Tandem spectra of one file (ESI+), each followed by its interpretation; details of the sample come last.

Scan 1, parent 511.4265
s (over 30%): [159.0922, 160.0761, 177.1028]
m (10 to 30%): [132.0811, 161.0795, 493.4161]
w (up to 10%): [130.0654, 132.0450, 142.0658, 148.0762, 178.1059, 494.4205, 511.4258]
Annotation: Fragment formulas: 493.4161 C33H53N2O+, 177.1028 C10H13N2O+, 160.0761 C10H10NO+, 159.0922 C10H11N2+. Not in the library, but it fragments like FA 26:1 amide of serotonin offset by -42.0470 = -C3H6. Likely C33H54N2O2, observed as [M+H]+. Likely change: C3H6 fewer (shorter chain). RT 10.3 min.

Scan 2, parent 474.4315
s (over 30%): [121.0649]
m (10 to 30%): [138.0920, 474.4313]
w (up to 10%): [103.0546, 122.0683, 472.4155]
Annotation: Fragment formulas: 138.0920 C8H12NO+, 121.0649 C8H9O+. Ion C31H56NO2+, likely [M+H]+ of C31H55NO2; structure open. RT 10.5 min.
Ranked candidates for C31H55NO2 [M+H]+: CCCCCCCCCCCCCCCCCCCCCCC(=O)NCCc1ccc(O)cc1 (in silico) 0.12; other 0.88

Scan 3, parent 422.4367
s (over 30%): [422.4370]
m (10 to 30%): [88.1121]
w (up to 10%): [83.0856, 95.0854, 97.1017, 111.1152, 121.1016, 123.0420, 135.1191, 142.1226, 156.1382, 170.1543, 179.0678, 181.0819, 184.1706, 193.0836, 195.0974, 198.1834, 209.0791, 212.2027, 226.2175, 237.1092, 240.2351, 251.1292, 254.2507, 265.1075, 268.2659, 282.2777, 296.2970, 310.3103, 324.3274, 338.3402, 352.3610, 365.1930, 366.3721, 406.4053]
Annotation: Peaks explained: 184.1706 C11H22NO+, 170.1543 C10H20NO+, 156.1382 C9H18NO+, 88.1121 C5H14N+. amylamine-C23:1, CCCCCCCCC=CCCCCCCCCCCCCC(=O)NCCCCC or a close isomer (C28H55NO, [M+H]+). RT 11.5 min.
Ranked candidates for C28H55NO [M+H]+: amylamine-C23:1, CCCCCCCCC=CCCCCCCCCCCCCC(=O)NCCCCC 0.23; other 0.77

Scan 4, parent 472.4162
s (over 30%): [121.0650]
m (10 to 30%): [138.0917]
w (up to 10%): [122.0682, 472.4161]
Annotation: Assigned ions: 138.0917 C8H12NO+, 121.0650 C8H9O+. Composition C31H54NO2+; not identified further. Likely class: Phenols. RT 10.5 min.

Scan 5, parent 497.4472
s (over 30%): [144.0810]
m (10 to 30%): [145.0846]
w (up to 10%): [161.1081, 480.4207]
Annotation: Losses: H3N (ammonia) to 480.4207. Tricosanoic acid tryptamide, C33H56N2O, [M+H]+, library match (level 2). SMILES CCCCCCCCCCCCCCCCCCCCCCC(=O)NCCc1c[nH]c2ccccc12 Chain isomers are possible. (Organoheterocyclic compounds > Indoles and derivatives). RT 10.9 min.

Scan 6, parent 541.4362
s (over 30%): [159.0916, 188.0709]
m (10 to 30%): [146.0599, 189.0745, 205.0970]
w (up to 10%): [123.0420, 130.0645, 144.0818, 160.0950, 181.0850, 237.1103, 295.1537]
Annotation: Fragment formulas: 205.0970 C11H13N2O2+, 188.0709 C11H10NO2+, 159.0916 C10H11N2+. [M+H]+, C34H56N2O3, CCCCCCCCCCCCCCCCCCCCCCC(=O)NC(Cc1c[nH]c2ccccc12)C(=O)O, Trp-C23:0 [level 2] Chain isomers are possible. RT 10.3 min.

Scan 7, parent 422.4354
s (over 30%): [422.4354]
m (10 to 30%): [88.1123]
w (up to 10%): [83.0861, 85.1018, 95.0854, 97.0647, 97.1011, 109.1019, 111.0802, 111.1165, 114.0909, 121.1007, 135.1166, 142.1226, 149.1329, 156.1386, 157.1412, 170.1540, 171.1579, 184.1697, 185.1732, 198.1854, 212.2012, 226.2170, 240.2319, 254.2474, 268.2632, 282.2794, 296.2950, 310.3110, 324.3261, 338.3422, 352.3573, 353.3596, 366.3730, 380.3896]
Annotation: Assigned ions: 184.1697 C11H22NO+, 156.1386 C9H18NO+, 88.1123 C5H14N+. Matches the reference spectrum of *NCCCCC with * = one 23:1 acyl chain: C28H55NO, ion [M+H]+. RT 11.0 min.

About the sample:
Acquired on: maXis
Method: LC-MS/MS positive mode, maXis Q-ToF
Run type: standard
Material: synthetic N-acyl amide mixture from C23:1 fatty acid
Dataset: Synthetic mixtures of acyl amides
Tags: acyl amides, lipid
Repository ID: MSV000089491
